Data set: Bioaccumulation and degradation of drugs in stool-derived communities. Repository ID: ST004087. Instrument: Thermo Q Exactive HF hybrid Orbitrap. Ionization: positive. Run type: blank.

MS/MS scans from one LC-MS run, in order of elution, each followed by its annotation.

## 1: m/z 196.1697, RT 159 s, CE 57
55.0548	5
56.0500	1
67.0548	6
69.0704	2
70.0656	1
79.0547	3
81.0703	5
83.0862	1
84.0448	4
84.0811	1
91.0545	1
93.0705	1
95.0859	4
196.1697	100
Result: Ion C12H22NO+, likely [M+H]+ of C12H21NO; structure open. Estimated probability 0.75.
Candidates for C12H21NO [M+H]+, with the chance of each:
5-[(E)-oct-1-enyl]pyrrolidin-2-one, CCCCCCC=CC1CCC(=O)N1 (0.16)
something else (0.84)
Fragment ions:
196.1697 = precursor
95.0859 = C7H11+
93.0705 = C7H9+
91.0545 = C7H7+
84.0811 = C5H10N+
84.0448 = C4H6NO+
83.0862 = C6H11+
81.0703 = C6H9+
79.0547 = C6H7+
70.0656 = C4H8N+
69.0704 = C5H9+
67.0548 = C5H7+
56.0500 = C3H6N+
55.0548 = C4H7+

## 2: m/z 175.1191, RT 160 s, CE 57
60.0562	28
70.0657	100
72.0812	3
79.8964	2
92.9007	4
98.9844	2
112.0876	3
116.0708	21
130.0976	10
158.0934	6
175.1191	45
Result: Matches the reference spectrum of Arginine. Formula C6H14N4O2, ion [M+H]+, structure N=C(N)NCCCC(N)C(=O)O. Stereochemistry is not determined.
Fragment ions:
175.1191 = precursor
158.0934 = C6H12N3O2+
130.0976 = C5H12N3O+
116.0708 = C5H10NO2+ (*CCCC(N)C(=O)O)
112.0876 = C5H10N3+
72.0812 = C4H10N+
70.0657 = C4H8N+

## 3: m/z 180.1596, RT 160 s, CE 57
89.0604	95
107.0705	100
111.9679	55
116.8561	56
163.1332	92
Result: Ion formula C8H22NO3+; adduct and structure open. Estimated probability 1.00.
Fragment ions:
163.1332 = C8H19O3+
107.0705 = C4H11O3+
89.0604 = C4H9O2+

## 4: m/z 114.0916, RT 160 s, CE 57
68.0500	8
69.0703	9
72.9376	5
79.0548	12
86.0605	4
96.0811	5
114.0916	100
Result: Ion formula C6H12NO+; adduct and structure open. Estimated probability 1.00.
Fragment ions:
114.0916 = precursor
96.0811 = C6H10N+
86.0605 = C4H8NO+
79.0548 = C6H7+
69.0703 = C5H9+
68.0500 = C4H6N+

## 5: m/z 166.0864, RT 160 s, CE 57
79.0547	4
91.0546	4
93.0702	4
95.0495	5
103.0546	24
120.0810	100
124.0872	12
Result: Phenylalanine, C9H11NO2, [M+H]+, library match (level 2). SMILES NC(Cc1ccccc1)C(=O)O Isomers are not excluded.
Fragment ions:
120.0810 = C8H10N+
103.0546 = C8H7+
95.0495 = C6H7O+
93.0702 = C7H9+
91.0546 = C7H7+
79.0547 = C6H7+

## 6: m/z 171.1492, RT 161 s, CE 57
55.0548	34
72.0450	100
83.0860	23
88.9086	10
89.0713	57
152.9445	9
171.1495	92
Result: Ion C9H19N2O+, likely [M+H]+ of C9H18N2O; structure open. Estimated probability 0.98.
Candidates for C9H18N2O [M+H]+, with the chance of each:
3-Cyclohexyl-1,1-dimethylurea, CN(C)C(=O)NC1CCCCC1 (0.36)
something else (0.64)
Fragment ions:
171.1495 = precursor
89.0713 = C3H9N2O+
83.0860 = C6H11+
72.0450 = C3H6NO+
55.0548 = C4H7+

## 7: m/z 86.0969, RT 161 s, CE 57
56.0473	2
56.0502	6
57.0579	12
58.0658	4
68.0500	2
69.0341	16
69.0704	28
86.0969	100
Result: Ion formula C5H12N+; adduct and structure open. Possibly formed in the source. Estimated probability 1.00.
Fragment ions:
86.0969 = precursor
69.0704 = C5H9+
58.0658 = C3H8N+
56.0502 = C3H6N+

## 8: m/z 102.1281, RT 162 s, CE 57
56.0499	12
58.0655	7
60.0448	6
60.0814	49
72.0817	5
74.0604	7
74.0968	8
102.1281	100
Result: Ion formula C6H16N+; adduct and structure open. Class: Organonitrogen compounds. Estimated probability 1.00.
Fragment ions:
102.1281 = precursor
74.0968 = C4H12N+
72.0817 = C4H10N+
60.0814 = C3H10N+
58.0655 = C3H8N+

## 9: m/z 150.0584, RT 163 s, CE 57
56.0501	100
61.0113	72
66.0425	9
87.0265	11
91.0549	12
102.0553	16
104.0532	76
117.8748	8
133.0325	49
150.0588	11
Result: Methionine, C5H11NO2S, [M+H]+, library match (level 2). SMILES CSCCC(N)C(=O)O Isomers are not excluded.
Fragment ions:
150.0588 = precursor
133.0325 = C5H9O2S+
104.0532 = C4H10NS+
102.0553 = C4H8NO2+
87.0265 = C4H7S+
61.0113 = C2H5S+
56.0501 = C3H6N+

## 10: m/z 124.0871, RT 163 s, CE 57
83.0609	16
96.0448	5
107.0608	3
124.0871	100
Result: Ion formula C6H10N3+; adduct and structure open. Estimated probability 1.00.
Fragment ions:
124.0871 = precursor
107.0608 = C6H7N2+
83.0609 = C4H7N2+

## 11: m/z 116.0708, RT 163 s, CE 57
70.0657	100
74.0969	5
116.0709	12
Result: Ion formula C5H10NO2+; adduct and structure open. Possibly formed in the source. Estimated probability 1.00.
Fragment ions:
116.0709 = precursor
70.0657 = C4H8N+

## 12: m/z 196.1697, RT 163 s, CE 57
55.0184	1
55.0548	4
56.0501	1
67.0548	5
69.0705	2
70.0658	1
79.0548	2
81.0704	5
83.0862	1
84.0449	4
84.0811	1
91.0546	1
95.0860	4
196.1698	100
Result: Ion C12H22NO+, likely [M+H]+ of C12H21NO; structure open. Estimated probability 0.75.
Candidates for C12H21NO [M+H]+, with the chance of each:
5-[(E)-oct-1-enyl]pyrrolidin-2-one, CCCCCCC=CC1CCC(=O)N1 (0.16)
something else (0.84)
Fragment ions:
196.1698 = precursor
95.0860 = C7H11+
91.0546 = C7H7+
84.0811 = C5H10N+
84.0449 = C4H6NO+
83.0862 = C6H11+
81.0704 = C6H9+
79.0548 = C6H7+
70.0658 = C4H8N+
69.0705 = C5H9+
67.0548 = C5H7+
56.0501 = C3H6N+
55.0548 = C4H7+
55.0184 = C3H3O+

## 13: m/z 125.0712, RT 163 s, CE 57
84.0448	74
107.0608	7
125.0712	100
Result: Ion formula C6H9N2O+; adduct and structure open. Class: Diazines. Estimated probability 1.00.
Fragment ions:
125.0712 = precursor
107.0608 = C6H7N2+
84.0448 = C4H6NO+

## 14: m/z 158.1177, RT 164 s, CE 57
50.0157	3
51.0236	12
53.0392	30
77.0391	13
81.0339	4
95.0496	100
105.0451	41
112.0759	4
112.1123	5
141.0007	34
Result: Ion formula C8H16NO2+; adduct and structure open. Estimated probability 0.98.
Fragment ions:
112.1123 = C7H14N+
95.0496 = C6H7O+
77.0391 = C6H5+
53.0392 = C4H5+
51.0236 = C4H3+

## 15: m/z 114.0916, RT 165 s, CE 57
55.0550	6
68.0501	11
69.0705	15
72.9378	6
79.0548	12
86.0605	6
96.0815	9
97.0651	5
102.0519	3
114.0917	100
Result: Ion formula C6H12NO+; adduct and structure open. Estimated probability 1.00.
Fragment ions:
114.0917 = precursor
97.0651 = C6H9O+
96.0815 = C6H10N+
86.0605 = C4H8NO+
79.0548 = C6H7+
69.0705 = C5H9+
68.0501 = C4H6N+
55.0550 = C4H7+

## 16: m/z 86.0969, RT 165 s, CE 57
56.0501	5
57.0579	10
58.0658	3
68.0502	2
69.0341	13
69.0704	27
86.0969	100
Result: Ion formula C5H12N+; adduct and structure open. Possibly formed in the source. Estimated probability 1.00.
Fragment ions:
86.0969 = precursor
69.0704 = C5H9+
58.0658 = C3H8N+
56.0501 = C3H6N+

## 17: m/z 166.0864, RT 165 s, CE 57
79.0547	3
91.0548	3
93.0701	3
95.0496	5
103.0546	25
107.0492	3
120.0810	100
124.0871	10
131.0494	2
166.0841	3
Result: [M+H]+ of Phenylalanine (C9H11NO2); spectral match. c1ccccc1CC(N)C(=O)O.
Fragment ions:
120.0810 = C8H10N+
107.0492 = C7H7O+
103.0546 = C8H7+
95.0496 = C6H7O+
93.0701 = C7H9+
91.0548 = C7H7+
79.0547 = C6H7+

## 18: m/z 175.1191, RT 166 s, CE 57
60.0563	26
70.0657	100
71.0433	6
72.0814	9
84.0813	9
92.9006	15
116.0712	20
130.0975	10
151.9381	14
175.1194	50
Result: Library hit: Arginine; C6H14N4O2; [M+H]+; N=C(N)NCCCC(N)C(=O)O.
Fragment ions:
175.1194 = precursor
130.0975 = C5H12N3O+
116.0712 = C5H10NO2+ (*CCCC(N)C(=O)O)
72.0814 = C4H10N+
70.0657 = C4H8N+

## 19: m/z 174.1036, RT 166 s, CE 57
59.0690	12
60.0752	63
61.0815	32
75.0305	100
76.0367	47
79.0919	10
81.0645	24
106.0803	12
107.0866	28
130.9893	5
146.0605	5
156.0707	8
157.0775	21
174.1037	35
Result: No annotation.

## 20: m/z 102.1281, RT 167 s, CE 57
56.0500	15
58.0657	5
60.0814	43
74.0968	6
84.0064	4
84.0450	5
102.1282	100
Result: Ion formula C6H16N+; adduct and structure open. Class: Organonitrogen compounds. Estimated probability 1.00.
Fragment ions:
102.1282 = precursor
74.0968 = C4H12N+
60.0814 = C3H10N+
58.0657 = C3H8N+

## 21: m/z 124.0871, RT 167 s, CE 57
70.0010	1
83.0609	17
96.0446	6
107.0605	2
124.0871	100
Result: Ion formula C6H10N3+; adduct and structure open. Estimated probability 1.00.
Fragment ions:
124.0871 = precursor
107.0605 = C6H7N2+
83.0609 = C4H7N2+

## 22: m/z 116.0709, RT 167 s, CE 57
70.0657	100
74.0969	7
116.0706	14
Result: Ion formula C5H10NO2+; adduct and structure open. Possibly formed in the source. Estimated probability 1.00.
Fragment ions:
116.0706 = precursor
70.0657 = C4H8N+

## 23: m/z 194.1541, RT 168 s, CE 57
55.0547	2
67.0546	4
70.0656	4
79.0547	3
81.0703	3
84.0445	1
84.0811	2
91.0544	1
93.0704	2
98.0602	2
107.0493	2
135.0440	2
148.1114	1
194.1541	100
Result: Ion C12H20NO+, likely [M+H]+ of C12H19NO; structure open. Estimated probability 0.83.
Candidates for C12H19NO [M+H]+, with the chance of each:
1-azatricyclo[7.3.1.05,13]tridecan-2-one, O=C1CCC2CCCC3CCCN1C32 (0.15)
4-methyl-9-azatricyclo[7.3.0.03,5]dodecan-8-one, CC1C2CCC(=O)N3CCCC3CC12 (0.06)
C=CCC1CCCC(=O)N2CCCC12 (0.05)
something else (0.74)
Fragment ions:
194.1541 = precursor
107.0493 = C7H7O+
98.0602 = C5H8NO+
93.0704 = C7H9+
91.0544 = C7H7+
84.0811 = C5H10N+
84.0445 = C4H6NO+
81.0703 = C6H9+
79.0547 = C6H7+
70.0656 = C4H8N+
67.0546 = C5H7+
55.0547 = C4H7+

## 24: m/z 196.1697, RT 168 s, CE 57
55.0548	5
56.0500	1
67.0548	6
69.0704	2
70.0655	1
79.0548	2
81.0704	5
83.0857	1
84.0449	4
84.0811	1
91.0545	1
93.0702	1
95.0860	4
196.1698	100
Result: Ion C12H22NO+, likely [M+H]+ of C12H21NO; structure open. Estimated probability 0.75.
Candidates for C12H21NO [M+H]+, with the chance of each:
5-[(E)-oct-1-enyl]pyrrolidin-2-one, CCCCCCC=CC1CCC(=O)N1 (0.16)
something else (0.84)
Fragment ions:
196.1698 = precursor
95.0860 = C7H11+
93.0702 = C7H9+
91.0545 = C7H7+
84.0811 = C5H10N+
84.0449 = C4H6NO+
83.0857 = C6H11+
81.0704 = C6H9+
79.0548 = C6H7+
70.0655 = C4H8N+
69.0704 = C5H9+
67.0548 = C5H7+
56.0500 = C3H6N+
55.0548 = C4H7+

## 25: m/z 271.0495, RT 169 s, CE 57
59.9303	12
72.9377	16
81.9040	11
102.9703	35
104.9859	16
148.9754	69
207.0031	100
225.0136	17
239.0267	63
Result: No annotation.

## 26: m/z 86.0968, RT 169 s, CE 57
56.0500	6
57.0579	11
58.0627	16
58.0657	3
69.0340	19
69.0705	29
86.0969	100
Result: Ion formula C5H12N+; adduct and structure open. Possibly formed in the source. Estimated probability 1.00.
Fragment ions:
86.0969 = precursor
69.0705 = C5H9+
58.0657 = C3H8N+
56.0500 = C3H6N+

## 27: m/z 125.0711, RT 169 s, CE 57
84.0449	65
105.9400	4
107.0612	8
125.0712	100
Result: Ion formula C6H9N2O+; adduct and structure open. Estimated probability 0.98.
Fragment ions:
125.0712 = precursor
107.0612 = C6H7N2+
84.0449 = C4H6NO+

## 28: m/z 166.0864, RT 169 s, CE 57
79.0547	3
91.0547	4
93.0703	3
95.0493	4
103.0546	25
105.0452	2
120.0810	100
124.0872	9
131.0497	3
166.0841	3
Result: Level 2: Phenylalanine | C9H11NO2 | [M+H]+ | NC(Cc1ccccc1)C(=O)O.
Fragment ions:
120.0810 = C8H10N+
103.0546 = C8H7+
95.0493 = C6H7O+
93.0703 = C7H9+
91.0547 = C7H7+
79.0547 = C6H7+

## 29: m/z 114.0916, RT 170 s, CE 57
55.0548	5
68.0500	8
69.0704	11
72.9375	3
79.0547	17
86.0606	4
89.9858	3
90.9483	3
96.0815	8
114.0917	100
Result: Ion formula C6H12NO+; adduct and structure open. Estimated probability 1.00.
Fragment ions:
114.0917 = precursor
96.0815 = C6H10N+
86.0606 = C4H8NO+
79.0547 = C6H7+
69.0704 = C5H9+
68.0500 = C4H6N+
55.0548 = C4H7+

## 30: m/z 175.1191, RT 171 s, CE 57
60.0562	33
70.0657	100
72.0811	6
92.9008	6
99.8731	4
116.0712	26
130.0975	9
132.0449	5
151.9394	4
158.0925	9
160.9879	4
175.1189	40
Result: C6H14N4O2, seen as [M+H]+. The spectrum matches Arginine, N=C(N)NCCCC(N)C(=O)O (MSI level 2).
Fragment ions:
175.1189 = precursor
158.0925 = C6H12N3O2+
130.0975 = C5H12N3O+
116.0712 = C5H10NO2+ (*CCCC(N)C(=O)O)
72.0811 = C4H10N+
70.0657 = C4H8N+
